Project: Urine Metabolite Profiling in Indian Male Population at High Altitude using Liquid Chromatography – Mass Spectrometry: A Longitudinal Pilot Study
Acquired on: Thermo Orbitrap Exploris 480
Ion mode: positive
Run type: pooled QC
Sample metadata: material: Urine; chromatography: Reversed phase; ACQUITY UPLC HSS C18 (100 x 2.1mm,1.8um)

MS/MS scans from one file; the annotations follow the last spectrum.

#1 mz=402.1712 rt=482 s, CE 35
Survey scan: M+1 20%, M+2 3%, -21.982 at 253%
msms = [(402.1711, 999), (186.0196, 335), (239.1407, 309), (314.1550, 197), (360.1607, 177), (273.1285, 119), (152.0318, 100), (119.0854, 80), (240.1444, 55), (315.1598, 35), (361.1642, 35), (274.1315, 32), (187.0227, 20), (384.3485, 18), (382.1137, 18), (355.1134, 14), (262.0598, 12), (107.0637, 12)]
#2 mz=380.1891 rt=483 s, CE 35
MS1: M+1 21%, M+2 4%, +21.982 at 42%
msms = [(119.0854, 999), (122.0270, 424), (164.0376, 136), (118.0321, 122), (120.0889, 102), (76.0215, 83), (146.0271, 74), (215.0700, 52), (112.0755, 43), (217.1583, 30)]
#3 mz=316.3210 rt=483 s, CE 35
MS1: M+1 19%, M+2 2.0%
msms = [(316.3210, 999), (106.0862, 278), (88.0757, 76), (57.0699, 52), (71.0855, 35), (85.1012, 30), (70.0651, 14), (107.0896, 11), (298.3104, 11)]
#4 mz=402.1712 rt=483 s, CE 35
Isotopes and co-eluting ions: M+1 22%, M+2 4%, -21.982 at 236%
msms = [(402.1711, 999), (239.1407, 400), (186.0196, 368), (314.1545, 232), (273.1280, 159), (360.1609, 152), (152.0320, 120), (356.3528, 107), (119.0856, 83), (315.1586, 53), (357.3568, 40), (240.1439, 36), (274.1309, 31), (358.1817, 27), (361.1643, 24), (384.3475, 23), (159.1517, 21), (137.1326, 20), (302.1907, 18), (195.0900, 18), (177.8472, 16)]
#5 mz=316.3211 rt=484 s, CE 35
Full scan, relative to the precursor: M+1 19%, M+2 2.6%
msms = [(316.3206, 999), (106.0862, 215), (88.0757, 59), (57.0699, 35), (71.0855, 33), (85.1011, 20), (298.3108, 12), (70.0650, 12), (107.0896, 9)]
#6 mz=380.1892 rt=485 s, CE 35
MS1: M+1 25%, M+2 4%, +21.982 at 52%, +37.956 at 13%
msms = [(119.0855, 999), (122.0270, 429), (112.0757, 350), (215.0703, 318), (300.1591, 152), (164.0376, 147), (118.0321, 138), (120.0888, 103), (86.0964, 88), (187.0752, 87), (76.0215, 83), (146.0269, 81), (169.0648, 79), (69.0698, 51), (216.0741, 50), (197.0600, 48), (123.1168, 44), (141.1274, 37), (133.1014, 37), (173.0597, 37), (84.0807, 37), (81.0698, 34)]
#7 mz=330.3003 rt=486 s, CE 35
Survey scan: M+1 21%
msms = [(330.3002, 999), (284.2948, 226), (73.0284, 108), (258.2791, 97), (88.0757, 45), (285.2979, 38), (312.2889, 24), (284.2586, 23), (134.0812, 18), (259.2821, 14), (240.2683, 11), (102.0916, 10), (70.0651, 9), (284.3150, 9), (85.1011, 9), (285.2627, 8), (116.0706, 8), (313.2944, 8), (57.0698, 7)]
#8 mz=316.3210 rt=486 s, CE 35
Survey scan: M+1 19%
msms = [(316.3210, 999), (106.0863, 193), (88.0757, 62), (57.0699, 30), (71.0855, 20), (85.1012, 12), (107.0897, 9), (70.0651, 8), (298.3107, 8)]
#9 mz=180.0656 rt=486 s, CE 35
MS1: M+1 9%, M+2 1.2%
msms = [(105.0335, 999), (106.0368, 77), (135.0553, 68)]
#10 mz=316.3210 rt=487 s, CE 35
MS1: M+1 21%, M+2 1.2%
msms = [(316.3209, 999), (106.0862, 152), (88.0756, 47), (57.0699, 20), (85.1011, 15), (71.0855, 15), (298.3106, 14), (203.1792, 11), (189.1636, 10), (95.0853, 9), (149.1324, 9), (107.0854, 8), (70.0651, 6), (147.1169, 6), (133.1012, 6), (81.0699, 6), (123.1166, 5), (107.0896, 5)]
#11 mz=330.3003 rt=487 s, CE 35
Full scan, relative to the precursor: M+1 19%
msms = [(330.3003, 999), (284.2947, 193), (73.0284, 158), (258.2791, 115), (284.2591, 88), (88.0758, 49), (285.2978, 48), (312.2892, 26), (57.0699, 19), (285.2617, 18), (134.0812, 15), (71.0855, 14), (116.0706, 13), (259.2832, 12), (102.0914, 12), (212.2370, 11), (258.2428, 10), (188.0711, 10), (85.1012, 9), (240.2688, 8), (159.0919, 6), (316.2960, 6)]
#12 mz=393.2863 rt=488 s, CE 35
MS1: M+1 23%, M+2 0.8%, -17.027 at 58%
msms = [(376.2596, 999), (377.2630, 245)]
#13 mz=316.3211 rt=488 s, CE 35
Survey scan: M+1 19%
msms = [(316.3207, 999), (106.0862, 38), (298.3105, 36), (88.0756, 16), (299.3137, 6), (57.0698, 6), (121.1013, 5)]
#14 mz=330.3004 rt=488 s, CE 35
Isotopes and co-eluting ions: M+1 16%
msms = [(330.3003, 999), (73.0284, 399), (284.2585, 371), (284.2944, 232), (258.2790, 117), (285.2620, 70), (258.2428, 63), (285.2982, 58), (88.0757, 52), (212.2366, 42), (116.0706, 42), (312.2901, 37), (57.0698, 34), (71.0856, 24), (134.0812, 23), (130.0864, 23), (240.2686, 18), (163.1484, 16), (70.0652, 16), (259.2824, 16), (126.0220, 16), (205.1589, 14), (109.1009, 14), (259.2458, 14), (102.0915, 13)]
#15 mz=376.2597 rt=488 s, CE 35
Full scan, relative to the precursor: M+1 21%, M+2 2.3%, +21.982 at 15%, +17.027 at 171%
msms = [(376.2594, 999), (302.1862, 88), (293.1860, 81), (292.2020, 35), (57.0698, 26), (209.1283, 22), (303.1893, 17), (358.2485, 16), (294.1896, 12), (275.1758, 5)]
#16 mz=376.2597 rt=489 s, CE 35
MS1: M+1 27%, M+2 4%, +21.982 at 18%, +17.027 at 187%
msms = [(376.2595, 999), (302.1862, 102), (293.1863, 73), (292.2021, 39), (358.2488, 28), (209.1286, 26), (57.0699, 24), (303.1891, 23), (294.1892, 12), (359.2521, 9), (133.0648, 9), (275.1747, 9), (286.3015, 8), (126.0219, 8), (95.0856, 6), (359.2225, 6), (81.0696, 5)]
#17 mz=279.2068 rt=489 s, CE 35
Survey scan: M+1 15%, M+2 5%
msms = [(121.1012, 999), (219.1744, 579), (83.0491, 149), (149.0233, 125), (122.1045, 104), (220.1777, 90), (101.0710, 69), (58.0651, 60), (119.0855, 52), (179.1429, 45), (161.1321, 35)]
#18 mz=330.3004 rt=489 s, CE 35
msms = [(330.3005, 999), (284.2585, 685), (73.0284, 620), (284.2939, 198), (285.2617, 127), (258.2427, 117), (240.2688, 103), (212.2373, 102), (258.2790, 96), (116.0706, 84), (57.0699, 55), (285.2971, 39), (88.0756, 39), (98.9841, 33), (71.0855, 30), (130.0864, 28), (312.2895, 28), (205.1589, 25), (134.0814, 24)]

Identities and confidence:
1 (402.1712): Ion C20H29NNaO4S+, likely [M+Na]+ of C20H29NO4S; structure open. Likely class: Carboxylic acids and derivatives.
Peaks: m/z 402.1711 C20H29NNaO4S+ (precursor); m/z 360.1607 C18H27NNaO3S+ (loss of C2H2O); m/z 314.1550 C17H25NNaOS+ (loss of C3H4O3); m/z 273.1285 C15H22NaOS+; m/z 239.1407 C15H20NaO+; m/z 186.0196 C5H9NNaO3S+; m/z 152.0318 C5H7NNaO3+; m/z 119.0854 C9H11+
2 (380.1891): Ion C20H30NO4S+, likely [M+H]+ of C20H29NO4S; structure open. (p = 0.73).
Peaks: m/z 215.0700 C13H11O3+; m/z 164.0376 C5H10NO3S+; m/z 146.0271 C5H8NO2S+; m/z 122.0270 C3H8NO2S+; m/z 119.0854 C9H11+; m/z 118.0321 C4H8NOS+; m/z 112.0755 C6H10NO+; m/z 76.0215 C2H6NS+
3 (316.3210): The ion is C19H42NO2+. (p = 1.00).
Peaks: m/z 316.3210 C19H42NO2+ (precursor); m/z 85.1012 C6H13+; m/z 71.0855 C5H11+; m/z 57.0699 C4H9+
4 (402.1712): Ion C20H29NNaO4S+, likely [M+Na]+ of C20H29NO4S; structure open. (p = 0.96).
Peaks: m/z 402.1711 C20H29NNaO4S+ (precursor); m/z 360.1609 C18H27NNaO3S+ (loss of C2H2O); m/z 358.1817 C19H29NNaO2S+ (loss of CO2); m/z 314.1545 C17H25NNaOS+ (loss of C3H4O3); m/z 302.1907 C17H29NNaS+ (loss of C3O4); m/z 273.1280 C15H22NaOS+; m/z 239.1407 C15H20NaO+; m/z 186.0196 C5H9NNaO3S+; m/z 152.0320 C5H7NNaO3+; m/z 137.1326 C10H17+; m/z 119.0856 C9H11+
5 (316.3211): The ion is C19H42NO2+. (p = 1.00).
Peaks: m/z 316.3206 C19H42NO2+ (precursor); m/z 298.3108 C19H40NO+ (loss of H2O); m/z 85.1011 C6H13+; m/z 71.0855 C5H11+; m/z 57.0699 C4H9+
6 (380.1892): Ion C20H30NO4S+, likely [M+H]+ of C20H29NO4S; structure open. This ion alone may not settle the call.
Peaks: m/z 300.1591 C18H22NO3+ (loss of C2H8OS); m/z 215.0703 C13H11O3+; m/z 197.0600 C13H9O2+; m/z 187.0752 C12H11O2+; m/z 169.0648 C12H9O+; m/z 164.0376 C5H10NO3S+; m/z 146.0269 C5H8NO2S+; m/z 123.1168 C9H15+; m/z 122.0270 C3H8NO2S+; m/z 119.0855 C9H11+; m/z 118.0321 C4H8NOS+; m/z 112.0757 C6H10NO+; m/z 86.0964 C5H12N+; m/z 76.0215 C2H6NS+; m/z 69.0698 C5H9+
7 (330.3003): The ion is C19H40NO3+. (p = 0.97).
Peaks: m/z 330.3002 C19H40NO3+ (precursor); m/z 312.2889 C19H38NO2+ (loss of H2O); m/z 284.2948 C18H38NO+ (loss of CH2O2); m/z 284.2586 C17H34NO2+ (loss of C2H6O); m/z 258.2791 C16H36NO+ (loss of C3H4O2); m/z 240.2683 C16H34N+ (loss of C3H6O3); m/z 134.0812 C5H12NO3+; m/z 102.0916 C5H12NO+; m/z 88.0757 C4H10NO+; m/z 73.0284 C3H5O2+; m/z 70.0651 C4H8N+
8 (316.3210): The ion is C19H42NO2+. (p = 1.00).
Peaks: m/z 316.3210 C19H42NO2+ (precursor); m/z 298.3107 C19H40NO+ (loss of H2O); m/z 85.1012 C6H13+; m/z 71.0855 C5H11+; m/z 57.0699 C4H9+
9 (180.0656): The ion is C9H10NO3+.
Peaks: m/z 105.0335 C7H5O+ (loss of C2H5NO2)
10 (316.3210): The ion is C19H42NO2+.
Peaks: m/z 316.3209 C19H42NO2+ (precursor); m/z 298.3106 C19H40NO+ (loss of H2O); m/z 149.1324 C11H17+; m/z 107.0854 C8H11+; m/z 95.0853 C7H11+; m/z 85.1011 C6H13+; m/z 71.0855 C5H11+; m/z 57.0699 C4H9+
11 (330.3003): The ion is C19H40NO3+.
Peaks: m/z 330.3003 C19H40NO3+ (precursor); m/z 312.2892 C19H38NO2+ (loss of H2O); m/z 284.2947 C18H38NO+ (loss of CH2O2); m/z 284.2591 C17H34NO2+ (loss of C2H6O); m/z 258.2791 C16H36NO+ (loss of C3H4O2); m/z 258.2428 C15H32NO2+ (loss of C4H8O); m/z 240.2688 C16H34N+ (loss of C3H6O3); m/z 212.2370 C14H30N+; m/z 134.0812 C5H12NO3+; m/z 116.0706 C5H10NO2+; m/z 102.0914 C5H12NO+; m/z 88.0758 C4H10NO+; m/z 85.1012 C6H13+; m/z 73.0284 C3H5O2+; m/z 71.0855 C5H11+; m/z 57.0699 C4H9+
12 (393.2863): Best ion formula, uncertain: C21H37N4O3+. (p = 0.68).
Chance of each structure for C21H33N3O3 [M+NH4]+: CC(C)(C)C(=O)Nc1cc(NC(=O)C(C)(C)C)cc(NC(=O)C(C)(C)C)c1, p=30%; CC(C)(C)C(=O)Nc1ccc(NC(=O)C(C)(C)C)c(NC(=O)C(C)(C)C)c1, p=5%; something else, p=65%
Peaks: m/z 376.2596 C21H34N3O3+ (loss of NH3)
13 (316.3211): The ion is C19H42NO2+. (p = 1.00).
Peaks: m/z 316.3207 C19H42NO2+ (precursor); m/z 298.3105 C19H40NO+ (loss of H2O); m/z 121.1013 C9H13+; m/z 57.0698 C4H9+
14 (330.3004): The ion is C19H40NO3+.
Peaks: m/z 330.3003 C19H40NO3+ (precursor); m/z 312.2901 C19H38NO2+ (loss of H2O); m/z 284.2944 C18H38NO+ (loss of CH2O2); m/z 284.2585 C17H34NO2+ (loss of C2H6O); m/z 258.2790 C16H36NO+ (loss of C3H4O2); m/z 258.2428 C15H32NO2+ (loss of C4H8O); m/z 240.2686 C16H34N+ (loss of C3H6O3); m/z 212.2366 C14H30N+; m/z 163.1484 C12H19+; m/z 134.0812 C5H12NO3+; m/z 130.0864 C6H12NO2+; m/z 116.0706 C5H10NO2+; m/z 88.0757 C4H10NO+; m/z 73.0284 C3H5O2+; m/z 71.0856 C5H11+; m/z 70.0652 C4H8N+; m/z 57.0698 C4H9+
15 (376.2597): The ion is C21H34N3O3+.
Peaks: m/z 376.2594 C21H34N3O3+ (precursor); m/z 358.2485 C21H32N3O2+ (loss of H2O); m/z 302.1862 C17H24N3O2+ (loss of C4H10O); m/z 293.1860 C16H25N2O3+ (loss of C5H9N); m/z 292.2020 C16H26N3O2+ (loss of C5H8O); m/z 275.1758 C16H23N2O2+; m/z 209.1283 C11H17N2O2+; m/z 57.0698 C4H9+
16 (376.2597): The ion is C21H34N3O3+.
Peaks: m/z 376.2595 C21H34N3O3+ (precursor); m/z 358.2488 C21H32N3O2+ (loss of H2O); m/z 302.1862 C17H24N3O2+ (loss of C4H10O); m/z 293.1863 C16H25N2O3+ (loss of C5H9N); m/z 292.2021 C16H26N3O2+ (loss of C5H8O); m/z 275.1747 C16H23N2O2+; m/z 209.1286 C11H17N2O2+; m/z 133.0648 C9H9O+; m/z 95.0856 C7H11+; m/z 81.0696 C6H9+; m/z 57.0699 C4H9+
17 (279.2068): Best ion formula, uncertain: C16H27N2O2+.
Peaks: m/z 219.1744 C15H23O+ (loss of CH4N2O); m/z 179.1429 C12H19O+; m/z 121.1012 C9H13+; m/z 119.0855 C9H11+; m/z 101.0710 C4H9N2O+; m/z 83.0491 C5H7O+; m/z 58.0651 C3H8N+
18 (330.3004): The ion is C19H40NO3+. (p = 0.98).
Peaks: m/z 330.3005 C19H40NO3+ (precursor); m/z 312.2895 C19H38NO2+ (loss of H2O); m/z 284.2939 C18H38NO+ (loss of CH2O2); m/z 284.2585 C17H34NO2+ (loss of C2H6O); m/z 258.2790 C16H36NO+ (loss of C3H4O2); m/z 258.2427 C15H32NO2+ (loss of C4H8O); m/z 240.2688 C16H34N+ (loss of C3H6O3); m/z 212.2373 C14H30N+; m/z 130.0864 C6H12NO2+; m/z 116.0706 C5H10NO2+; m/z 88.0756 C4H10NO+; m/z 73.0284 C3H5O2+; m/z 71.0855 C5H11+; m/z 57.0699 C4H9+
